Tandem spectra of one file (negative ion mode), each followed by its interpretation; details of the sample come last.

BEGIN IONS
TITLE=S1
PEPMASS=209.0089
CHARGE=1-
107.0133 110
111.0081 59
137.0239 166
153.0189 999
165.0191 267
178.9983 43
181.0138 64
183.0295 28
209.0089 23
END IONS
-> Likely formula C9H6O6 ([M-H]-, ion C9H5O6-). (p = 0.94).
Possible structures for C9H6O6 [M-H]- (probability): O=C(O)c1cc2c(c(C(=O)O)c1)OCO2 (in silico) 8%; 3,5-diformyloxybenzoic acid, O=COc1cc(OC=O)cc(C(=O)O)c1 6%; 2-(7-hydroxy-1,3-benzodioxol-5-yl)-2-oxoacetic acid, O=C(O)C(=O)c1cc(O)c2c(c1)OCO2 5%; [1,3]dioxolo[4,5-f][1,3]benzodioxole-8-carboxylic acid, O=C(O)c1c2c(cc3c1OCO3)OCO2 4%; other 77%

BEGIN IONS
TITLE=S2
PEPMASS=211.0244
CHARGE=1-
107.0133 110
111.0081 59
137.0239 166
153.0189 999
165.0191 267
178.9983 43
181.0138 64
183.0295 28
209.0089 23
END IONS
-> Fragments: 181.0138 C8H5O5-, 165.0191 C8H5O4-, 153.0189 C7H5O4-, 137.0239 C7H5O3-, 111.0081 C5H3O3-. Composition C9H7O6-; not identified further. (p = 0.99).

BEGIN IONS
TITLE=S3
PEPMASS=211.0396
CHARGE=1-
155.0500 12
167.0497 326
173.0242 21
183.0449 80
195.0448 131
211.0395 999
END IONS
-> Fragments: 183.0449 C12H7O2-, 167.0497 C12H7O-. Likely formula C13H8O3 ([M-H]-, ion C13H7O3-). (p = 0.92).
Possible structures for C13H8O3 [M-H]- (probability): 1,3-dihydroxyfluoren-9-one, O=C1c2ccccc2-c2cc(O)cc(O)c21 28%; urolithin B, O=c1oc2cc(O)ccc2c2ccccc12 7%; 2,7-dihydroxyfluoren-9-one, O=C1c2cc(O)ccc2-c2ccc(O)cc21 3%; other 62%

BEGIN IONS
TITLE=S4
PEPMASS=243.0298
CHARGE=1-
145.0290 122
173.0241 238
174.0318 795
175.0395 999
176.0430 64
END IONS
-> Composition C13H7O5-; not identified further. (p = 0.97).

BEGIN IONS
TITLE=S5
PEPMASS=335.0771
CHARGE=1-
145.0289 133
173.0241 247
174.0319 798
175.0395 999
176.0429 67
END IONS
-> Peaks explained: 175.0395 C10H7O3-, 145.0289 C9H5O2-. Likely formula C16H16O8 ([M-H]-, ion C16H15O8-). (p = 0.90).

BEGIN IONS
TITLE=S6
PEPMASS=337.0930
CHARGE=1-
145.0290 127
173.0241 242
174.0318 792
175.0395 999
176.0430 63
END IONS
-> Fragments: 175.0395 C10H7O3-, 145.0290 C9H5O2-. Likely formula C16H18O8 ([M-H]-, ion C16H17O8-). (p = 0.97).

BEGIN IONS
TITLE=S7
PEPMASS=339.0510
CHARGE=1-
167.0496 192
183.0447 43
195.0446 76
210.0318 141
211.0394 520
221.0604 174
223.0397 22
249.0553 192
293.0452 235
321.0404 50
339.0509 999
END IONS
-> Peaks explained: 293.0452 C17H9O5-, 249.0553 C16H9O3-, 211.0394 C13H7O3-, 167.0496 C12H7O-. Composition C18H11O7-; not identified further. (p = 0.95).
